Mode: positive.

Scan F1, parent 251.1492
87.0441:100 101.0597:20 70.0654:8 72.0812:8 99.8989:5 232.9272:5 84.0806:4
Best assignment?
Ion C11H23O6+, likely [M+H]+ of C11H22O6; structure open. Eluted at 153 s.
Peak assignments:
- 87.0441 = C4H7O2+
- 101.0597 = C5H9O2+

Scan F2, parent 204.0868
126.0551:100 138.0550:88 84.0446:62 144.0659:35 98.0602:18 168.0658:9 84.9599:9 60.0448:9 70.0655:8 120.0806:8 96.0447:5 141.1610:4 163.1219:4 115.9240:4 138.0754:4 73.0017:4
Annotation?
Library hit: N-acetylglucosamine; C8H15NO6; [M+H-H2O]+; CC(=O)NC1C(O)OC(CO)C(O)C1O. Could also be N-Acetyl-D-Mannosamine (CC(O)=NC(C=O)C(O)C(O)C(O)CO). Eluted at 179 s.
Peak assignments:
- 60.0448 = C2H6NO+
- 84.0446 = C4H6NO+
- 96.0447 = C5H6NO+
- 98.0602 = C5H8NO+
- 126.0551 = C6H8NO2+ (loss of C2H6O3)
- 138.0550 = C7H8NO2+ (loss of CH6O3)
- 138.0754 = C4H12NO4+ (loss of C4H2O)
- 144.0659 = C6H10NO3+ (loss of C2H4O2)
- 168.0658 = C8H10NO3+ (loss of 2 H2O)

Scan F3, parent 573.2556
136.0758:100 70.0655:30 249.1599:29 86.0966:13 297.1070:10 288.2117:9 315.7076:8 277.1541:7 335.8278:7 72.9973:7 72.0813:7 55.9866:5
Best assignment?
Ion C28H37N4O9+, likely [M+H]+ of C28H36N4O9; structure open. Class: Polypeptides. Eluted at 177 s.
Peak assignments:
- 70.0655 = C4H8N+
- 72.0813 = C4H10N+
- 86.0966 = C5H12N+
- 136.0758 = C8H10NO+
- 249.1599 = C14H21N2O2+
- 277.1541 = C15H21N2O3+

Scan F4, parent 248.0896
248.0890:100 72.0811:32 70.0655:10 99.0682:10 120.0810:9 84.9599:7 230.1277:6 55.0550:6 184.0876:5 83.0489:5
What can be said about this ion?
The ion is C11H15NNaO4+. This ion alone may not settle the call. Eluted at 155 s.
Peak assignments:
- 55.0550 = C4H7+
- 70.0655 = C4H8N+
- 72.0811 = C4H10N+
- 83.0489 = C5H7O+
- 120.0810 = C8H10N+
- 248.0890 = C11H15NNaO4+ (precursor)

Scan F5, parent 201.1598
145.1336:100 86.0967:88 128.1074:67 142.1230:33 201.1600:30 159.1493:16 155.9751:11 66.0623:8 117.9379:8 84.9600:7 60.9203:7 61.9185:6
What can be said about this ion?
C10H20N2O2, [M+H]+, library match (level 2). SMILES C(CCCNC(C)=O)CNC(=O)CC. Eluted at 77 s.
Peak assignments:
- 86.0967 = C5H12N+
- 128.1074 = C7H14NO+ (loss of C3H7NO)
- 142.1230 = C8H16NO+ (*CCCCCNC(=O)CC)
- 145.1336 = C7H17N2O+ (*NCCCCCNC(C)=O)
- 159.1493 = C8H19N2O+ (loss of C2H2O)
- 201.1600 = C10H21N2O2+ (precursor)

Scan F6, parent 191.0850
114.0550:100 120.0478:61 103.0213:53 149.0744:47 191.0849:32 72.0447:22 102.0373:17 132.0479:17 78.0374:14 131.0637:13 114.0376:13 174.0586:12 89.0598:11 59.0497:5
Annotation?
Ion C7H15N2O2S+, likely [M+H]+ of C7H14N2O2S; structure open. Eluted at 147 s.
Possible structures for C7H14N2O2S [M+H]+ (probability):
- S-[2-(3-aminopropanoylamino)ethyl] ethanethioate, CC(=O)SCCNC(=O)CCN: 0.38
- CC(=O)NCCC(=O)SCCN (in silico): 0.04
- not listed: 0.58
Peak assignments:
- 59.0497 = C3H7O+
- 72.0447 = C3H6NO+
- 78.0374 = C2H8NS+
- 102.0373 = C4H8NS+ (loss of C3H7NO2)
- 103.0213 = C4H7OS+ (loss of C3H8N2O)
- 114.0376 = C5H8NS+ (loss of C2H7NO2)
- 114.0550 = C5H8NO2+ (loss of C2H7NS)
- 120.0478 = C4H10NOS+ (loss of C3H5NO)
- 131.0637 = C5H11N2S+ (loss of C2H4O2)
- 132.0479 = C5H10NOS+ (loss of C2H5NO)
- 149.0744 = C5H13N2OS+ (loss of C2H2O)
- 174.0586 = C7H12NO2S+ (loss of NH3)
- 191.0849 = C7H15N2O2S+ (precursor)

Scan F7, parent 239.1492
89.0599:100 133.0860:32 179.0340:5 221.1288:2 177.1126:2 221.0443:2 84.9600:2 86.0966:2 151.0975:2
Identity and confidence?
The ion is C10H23O6+. May be an in-source fragment. Eluted at 48 s.
Peak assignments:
- 89.0599 = C4H9O2+
- 133.0860 = C6H13O3+

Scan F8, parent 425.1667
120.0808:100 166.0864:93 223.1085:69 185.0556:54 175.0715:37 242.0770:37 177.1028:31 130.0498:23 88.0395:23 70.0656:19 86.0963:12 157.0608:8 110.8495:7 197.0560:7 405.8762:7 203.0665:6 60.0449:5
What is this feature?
Ion C18H25N4O8+, likely [M+H]+ of C18H24N4O8; structure open. Eluted at 67 s.
Possible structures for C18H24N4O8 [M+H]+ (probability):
- NC(CC(=O)O)C(=O)NC(CO)C(=O)NCC(=O)NC(Cc1ccccc1)C(=O)O (in silico): 0.17
- NC(CO)C(=O)NC(CC(=O)O)C(=O)NCC(=O)NC(Cc1ccccc1)C(=O)O (in silico): 0.03
- not listed: 0.80
Peak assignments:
- 60.0449 = C2H6NO+
- 70.0656 = C4H8N+
- 86.0963 = C5H12N+
- 88.0395 = C3H6NO2+
- 120.0808 = C8H10N+
- 130.0498 = C5H8NO3+
- 157.0608 = C6H9N2O3+
- 166.0864 = C9H12NO2+
- 175.0715 = C6H11N2O4+
- 177.1028 = C10H13N2O+
- 185.0556 = C7H9N2O4+
- 197.0560 = C8H9N2O4+
- 203.0665 = C7H11N2O5+
- 223.1085 = C11H15N2O3+
- 242.0770 = C9H12N3O5+

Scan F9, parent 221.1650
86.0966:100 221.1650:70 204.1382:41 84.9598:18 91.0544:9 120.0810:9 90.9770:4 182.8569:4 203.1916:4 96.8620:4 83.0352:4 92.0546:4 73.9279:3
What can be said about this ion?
Ion C13H21N2O+, likely [M+H]+ of C13H20N2O; structure open. Class: Benzene and substituted derivatives. Eluted at 97 s.
Possible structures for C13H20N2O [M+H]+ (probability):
- N-(5-aminopentyl)-2-phenylacetamide, NCCCCCNC(=O)Cc1ccccc1 (in silico): 0.23
- not listed: 0.77
Peak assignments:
- 86.0966 = C5H12N+
- 91.0544 = C7H7+
- 120.0810 = C8H10N+
- 204.1382 = C13H18NO+ (loss of NH3)
- 221.1650 = C13H21N2O+ (precursor)

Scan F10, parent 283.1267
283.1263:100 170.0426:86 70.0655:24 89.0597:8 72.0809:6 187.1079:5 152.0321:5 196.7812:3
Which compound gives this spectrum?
Ion C11H20N2NaO5+, likely [M+Na]+ of C11H20N2O5; structure open. Class: Carboxylic acids and derivatives. Eluted at 123 s.
Possible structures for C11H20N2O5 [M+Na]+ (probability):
- Isoleucylglutamate, CCC(C)C(N)C(=O)NC(CCC(=O)O)C(=O)O: 0.07
- Leu-Glu, CC(C)CC(N)C(=O)NC(CCC(=O)O)C(=O)O: 0.05
- not listed: 0.88
Peak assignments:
- 70.0655 = C4H8N+
- 72.0809 = C4H10N+
- 89.0597 = C4H9O2+
- 152.0321 = C5H7NNaO3+
- 170.0426 = C5H9NNaO4+
- 187.1079 = C8H15N2O3+ (loss of C3H5NaO2)
- 283.1263 = C11H20N2NaO5+ (precursor)

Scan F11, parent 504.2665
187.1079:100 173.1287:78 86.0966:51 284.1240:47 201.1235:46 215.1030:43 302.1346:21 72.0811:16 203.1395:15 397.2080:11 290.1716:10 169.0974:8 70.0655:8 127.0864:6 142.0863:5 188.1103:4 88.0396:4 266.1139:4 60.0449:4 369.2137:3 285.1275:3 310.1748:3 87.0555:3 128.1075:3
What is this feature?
Ion C21H38N5O9+, likely [M+H]+ of C21H37N5O9; structure open. Class: Carboxylic acids and derivatives. Eluted at 141 s.
Peak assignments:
- 70.0655 = C4H8N+
- 72.0811 = C4H10N+
- 86.0966 = C5H12N+
- 88.0396 = C3H6NO2+
- 127.0864 = C6H11N2O+
- 142.0863 = C7H12NO2+
- 169.0974 = C8H13N2O2+
- 173.1287 = C8H17N2O2+
- 187.1079 = C8H15N2O3+
- 201.1235 = C9H17N2O3+
- 203.1395 = C9H19N2O3+
- 215.1030 = C9H15N2O4+
- 284.1240 = C12H18N3O5+
- 290.1716 = C12H24N3O5+
- 302.1346 = C12H20N3O6+
- 397.2080 = C18H29N4O6+

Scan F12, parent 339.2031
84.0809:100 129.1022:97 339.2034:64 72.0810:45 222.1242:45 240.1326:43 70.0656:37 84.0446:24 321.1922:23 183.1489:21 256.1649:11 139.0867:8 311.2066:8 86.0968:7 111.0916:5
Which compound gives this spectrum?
The ion is C16H27N4O4+. Eluted at 64 s.
Peak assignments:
- 70.0656 = C4H8N+
- 72.0810 = C4H10N+
- 84.0446 = C4H6NO+
- 84.0809 = C5H10N+
- 86.0968 = C5H12N+
- 111.0916 = C6H11N2+
- 129.1022 = C6H13N2O+
- 139.0867 = C7H11N2O+
- 183.1489 = C10H19N2O+
- 222.1242 = C11H16N3O2+
- 256.1649 = C12H22N3O3+ (loss of C4H5NO)
- 321.1922 = C16H25N4O3+ (loss of H2O)
- 339.2034 = C16H27N4O4+ (precursor)

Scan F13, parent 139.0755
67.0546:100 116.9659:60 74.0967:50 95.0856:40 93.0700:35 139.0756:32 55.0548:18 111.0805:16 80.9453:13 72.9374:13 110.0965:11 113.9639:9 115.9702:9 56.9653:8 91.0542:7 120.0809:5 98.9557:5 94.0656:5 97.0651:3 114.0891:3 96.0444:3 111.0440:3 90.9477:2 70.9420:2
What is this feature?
The ion is C8H11O2+. This ion alone may not settle the call. Eluted at 129 s.
Peak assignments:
- 55.0548 = C4H7+ (loss of C4H4O2)
- 67.0546 = C5H7+ (loss of C3H4O2)
- 91.0542 = C7H7+ (loss of CH4O2)
- 93.0700 = C7H9+ (loss of CH2O2)
- 95.0856 = C7H11+ (loss of CO2)
- 111.0805 = C7H11O+ (loss of CO)
- 139.0756 = C8H11O2+ (precursor)

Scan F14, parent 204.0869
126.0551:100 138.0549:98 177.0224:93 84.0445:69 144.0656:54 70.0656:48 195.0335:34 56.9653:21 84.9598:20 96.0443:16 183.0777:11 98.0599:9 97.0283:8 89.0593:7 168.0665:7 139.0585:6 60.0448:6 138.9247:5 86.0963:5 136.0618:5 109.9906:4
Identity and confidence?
The ion is C8H14NO5+. Class: Organooxygen compounds. Eluted at 148 s.
Peak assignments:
- 60.0448 = C2H6NO+
- 70.0656 = C4H8N+
- 84.0445 = C4H6NO+
- 86.0963 = C5H12N+
- 89.0593 = C4H9O2+
- 96.0443 = C5H6NO+
- 97.0283 = C5H5O2+
- 98.0599 = C5H8NO+
- 126.0551 = C6H8NO2+ (loss of C2H6O3)
- 138.0549 = C7H8NO2+ (loss of CH6O3)
- 144.0656 = C6H10NO3+ (loss of C2H4O2)
- 168.0665 = C8H10NO3+ (loss of 2 H2O)

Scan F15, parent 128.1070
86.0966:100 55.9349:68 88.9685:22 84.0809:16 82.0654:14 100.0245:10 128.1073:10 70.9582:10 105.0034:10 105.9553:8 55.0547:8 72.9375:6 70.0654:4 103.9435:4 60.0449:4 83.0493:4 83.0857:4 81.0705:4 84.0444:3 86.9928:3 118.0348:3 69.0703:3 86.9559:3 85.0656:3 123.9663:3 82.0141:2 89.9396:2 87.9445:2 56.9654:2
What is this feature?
The ion is C7H14NO+. Eluted at 144 s.
Possible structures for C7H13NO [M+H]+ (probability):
- 1-acetylpiperidine, CC(=O)N1CCCCC1: 0.42
- N-[(E)-pent-1-enyl]acetamide, CCCC=CNC(C)=O: 0.17
- N-[(E)-pent-2-en-2-yl]acetamide, CCC=C(C)NC(C)=O: 0.06
- N-[(E)-pent-2-en-3-yl]acetamide, CC=C(CC)NC(C)=O: 0.04
- not listed: 0.31
Peak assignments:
- 55.0547 = C4H7+ (loss of C3H7NO)
- 70.0654 = C4H8N+ (loss of C3H6O)
- 82.0654 = C5H8N+ (loss of C2H6O)
- 84.0809 = C5H10N+ (loss of C2H4O)
- 86.0966 = C5H12N+ (loss of C2H2O)
- 128.1073 = C7H14NO+ (precursor)

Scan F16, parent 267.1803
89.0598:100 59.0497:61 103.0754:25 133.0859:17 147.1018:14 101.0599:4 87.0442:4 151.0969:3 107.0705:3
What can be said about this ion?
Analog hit: 2,5,8,11,14-Pentaoxahexadecan-16-ol | COCCOCCOCCOCCOCCO | [M+H]+ | delta +14.0157 | +CH2. Ion C12H27O6+, neutral C12H26O6. Most simply one more CH2 (methylated form or homolog), position undetermined. The link is tentative. Eluted at 146 s.
Peak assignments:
- 59.0497 = C3H7O+
- 87.0442 = C4H7O2+
- 89.0598 = C4H9O2+
- 101.0599 = C5H9O2+
- 103.0754 = C5H11O2+
- 133.0859 = C6H13O3+
- 147.1018 = C7H15O3+

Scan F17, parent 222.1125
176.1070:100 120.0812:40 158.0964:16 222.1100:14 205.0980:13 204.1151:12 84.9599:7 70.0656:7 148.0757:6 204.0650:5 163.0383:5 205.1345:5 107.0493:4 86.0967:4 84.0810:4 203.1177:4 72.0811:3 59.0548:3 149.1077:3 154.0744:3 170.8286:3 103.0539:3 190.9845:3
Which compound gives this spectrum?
Ion C12H16NO3+, likely [M+H]+ of C12H15NO3; structure open. Class: Carboxylic acids and derivatives. Eluted at 40 s.
Peak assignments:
- 70.0656 = C4H8N+
- 84.0810 = C5H10N+
- 86.0967 = C5H12N+
- 107.0493 = C7H7O+
- 120.0812 = C8H10N+
- 148.0757 = C9H10NO+ (loss of C3H6O2)
- 158.0964 = C11H12N+ (loss of CH2O2 + H2O)
- 163.0383 = C9H7O3+ (loss of C3H9N)
- 176.1070 = C11H14NO+ (loss of CH2O2)
- 222.1100 = C12H16NO3+ (precursor)

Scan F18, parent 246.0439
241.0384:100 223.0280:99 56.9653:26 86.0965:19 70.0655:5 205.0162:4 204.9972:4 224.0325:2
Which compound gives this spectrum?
No confident match or formula. Eluted at 143 s.

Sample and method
Species: Homo sapiens
MS platform: Q Exactive
Time: waking
Extract: 80% methanol
Material: saliva
Data set: SEED - Saliva Dataset
MassIVE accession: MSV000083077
